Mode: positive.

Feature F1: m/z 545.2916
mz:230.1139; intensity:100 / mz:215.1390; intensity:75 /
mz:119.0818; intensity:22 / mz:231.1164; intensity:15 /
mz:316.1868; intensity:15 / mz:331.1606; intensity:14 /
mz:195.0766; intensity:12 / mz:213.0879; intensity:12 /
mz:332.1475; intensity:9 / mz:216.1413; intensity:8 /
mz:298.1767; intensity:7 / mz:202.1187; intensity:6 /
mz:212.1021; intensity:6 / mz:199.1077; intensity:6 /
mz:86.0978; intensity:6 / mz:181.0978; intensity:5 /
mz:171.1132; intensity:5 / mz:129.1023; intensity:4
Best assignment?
Ion C23H41N6O9+, likely [M+H]+ of C23H40N6O9; structure open. Class: Carboxylic acids and derivatives. It comes off at 117 s.
Peak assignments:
m/z 332.1475 C13H22N3O7+
m/z 316.1868 C14H26N3O5+
m/z 298.1767 C14H24N3O4+
m/z 230.1139 C9H16N3O4+
m/z 215.1390 C10H19N2O3+
m/z 212.1021 C9H14N3O3+
m/z 202.1187 C8H16N3O3+
m/z 199.1077 C9H15N2O3+
m/z 195.0766 C9H11N2O3+
m/z 181.0978 C9H13N2O2+
m/z 171.1132 C8H15N2O2+
m/z 129.1023 C6H13N2O+
m/z 119.0818 C4H11N2O2+
m/z 86.0978 C5H12N+
Ranked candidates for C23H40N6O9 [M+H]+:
0.22 CC(C)C(NC(=O)C1CCCN1C(=O)C(NC(=O)C(CCC(N)=O)NC(=O)C(N)C(C)O)C(C)O)C(=O)O (in silico)
0.78 not listed

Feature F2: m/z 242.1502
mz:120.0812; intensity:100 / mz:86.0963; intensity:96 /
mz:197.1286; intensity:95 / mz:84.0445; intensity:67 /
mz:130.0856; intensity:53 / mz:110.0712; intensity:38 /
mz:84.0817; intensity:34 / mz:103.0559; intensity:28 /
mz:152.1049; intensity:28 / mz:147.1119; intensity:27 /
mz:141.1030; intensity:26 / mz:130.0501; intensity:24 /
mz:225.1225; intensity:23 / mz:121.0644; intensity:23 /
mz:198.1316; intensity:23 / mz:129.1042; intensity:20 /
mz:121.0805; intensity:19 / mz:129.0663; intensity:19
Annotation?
Ion C11H20N3O3+, likely [M+H]+ of C11H19N3O3; structure open. Class: Carboxylic acids and derivatives. It comes off at 122 s.
Peak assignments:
m/z 225.1225 C11H17N2O3+ (loss of NH3)
m/z 197.1286 C10H17N2O2+ (loss of CH3NO)
m/z 152.1049 C4H14N3O3+ (loss of C7H6)
m/z 147.1119 C6H15N2O2+ (loss of C5H5NO)
m/z 141.1030 C7H13N2O+
m/z 130.0856 C6H12NO2+
m/z 130.0501 C5H8NO3+
m/z 129.1042 C6H13N2O+
m/z 129.0663 C5H9N2O2+
m/z 121.0644 C8H9O+
m/z 120.0812 C8H10N+
m/z 110.0712 C5H8N3+
m/z 103.0559 C8H7+
m/z 86.0963 C5H12N+
m/z 84.0817 C5H10N+
m/z 84.0445 C4H6NO+
Ranked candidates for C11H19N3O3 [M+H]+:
0.37 CC(C)CC1NC(=O)C(CCC(N)=O)NC1=O
0.03 3-(5-butan-2-yl-3,6-dioxopiperazin-2-yl)propanamide, CCC(C)C1NC(=O)C(CCC(N)=O)NC1=O (in silico)
0.60 not listed

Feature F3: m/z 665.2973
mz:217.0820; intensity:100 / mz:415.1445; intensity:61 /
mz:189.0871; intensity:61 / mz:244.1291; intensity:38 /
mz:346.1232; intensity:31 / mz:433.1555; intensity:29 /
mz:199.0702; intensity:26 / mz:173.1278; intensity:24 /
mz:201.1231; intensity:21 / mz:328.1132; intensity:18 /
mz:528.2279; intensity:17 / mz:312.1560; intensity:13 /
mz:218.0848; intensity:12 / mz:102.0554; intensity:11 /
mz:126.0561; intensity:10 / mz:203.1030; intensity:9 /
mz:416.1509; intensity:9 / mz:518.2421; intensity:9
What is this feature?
Ion C26H45N6O14+, likely [M+H]+ of C26H44N6O14; structure open. Class: Polypeptides. It comes off at 124 s.
Peak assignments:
m/z 244.1291 C10H18N3O4+
m/z 201.1231 C9H17N2O3+
m/z 173.1278 C8H17N2O2+
m/z 126.0561 C6H8NO2+
m/z 102.0554 C4H8NO2+

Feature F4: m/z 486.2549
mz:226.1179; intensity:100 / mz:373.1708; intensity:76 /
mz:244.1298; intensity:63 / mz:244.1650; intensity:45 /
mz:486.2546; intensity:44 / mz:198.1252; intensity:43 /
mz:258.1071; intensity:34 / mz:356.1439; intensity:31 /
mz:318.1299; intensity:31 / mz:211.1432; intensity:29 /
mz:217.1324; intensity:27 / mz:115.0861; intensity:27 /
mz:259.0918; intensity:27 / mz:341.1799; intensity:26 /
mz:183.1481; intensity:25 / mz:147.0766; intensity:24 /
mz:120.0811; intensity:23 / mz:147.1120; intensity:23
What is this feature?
Ion C21H36N5O8+, likely [M+H]+ of C21H35N5O8; structure open. Class: Polypeptides. It comes off at 126 s.
Peak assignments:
m/z 486.2546 C21H36N5O8+ precursor
m/z 373.1708 C15H25N4O7+
m/z 356.1439 C15H22N3O7+
m/z 341.1799 C15H25N4O5+
m/z 318.1299 C12H20N3O7+
m/z 259.0918 C10H15N2O6+
m/z 244.1650 C11H22N3O3+
m/z 244.1298 C10H18N3O4+
m/z 226.1179 C10H16N3O3+
m/z 217.1324 C13H17N2O+
m/z 211.1432 C11H19N2O2+
m/z 147.1120 C6H15N2O2+
m/z 147.0766 C5H11N2O3+
m/z 120.0811 C8H10N+
m/z 115.0861 C5H11N2O+

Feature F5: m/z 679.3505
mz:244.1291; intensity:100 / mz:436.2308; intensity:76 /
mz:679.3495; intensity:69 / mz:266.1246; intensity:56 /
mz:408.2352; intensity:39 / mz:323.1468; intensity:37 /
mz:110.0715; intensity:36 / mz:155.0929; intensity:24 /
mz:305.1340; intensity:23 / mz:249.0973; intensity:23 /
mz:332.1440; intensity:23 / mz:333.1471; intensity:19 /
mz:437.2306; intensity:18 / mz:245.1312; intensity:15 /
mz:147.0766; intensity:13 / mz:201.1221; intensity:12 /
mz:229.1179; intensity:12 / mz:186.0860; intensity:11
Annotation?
Ion C29H47N10O9+, likely [M+H]+ of C29H46N10O9; structure open. Class: Polypeptides. It comes off at 128 s.
Peak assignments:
m/z 679.3495 C29H47N10O9+ precursor
m/z 155.0929 C6H11N4O+
m/z 147.0766 C5H11N2O3+
m/z 110.0715 C5H8N3+
Ranked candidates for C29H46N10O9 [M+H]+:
0.46 CC(C)CC(NC(=O)CNC(=O)C(CCC(N)=O)NC(=O)C(N)Cc1cnc[nH]1)C(=O)N1CCCC1C(=O)NC(CCC(N)=O)C(=O)O
0.05 CCC(C)C(NC(=O)CNC(=O)C(CCC(N)=O)NC(=O)C(N)Cc1cnc[nH]1)C(=O)N1CCCC1C(=O)NC(CCC(N)=O)C(=O)O (in silico)
0.49 not listed

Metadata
Source given for the study: environmental samples
MS platform: maXis
Preparation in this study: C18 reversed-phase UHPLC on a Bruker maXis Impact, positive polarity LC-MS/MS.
Material: bacterial isolate
Setting: cave
Study: Cave Bacteria Metabolic Profiling
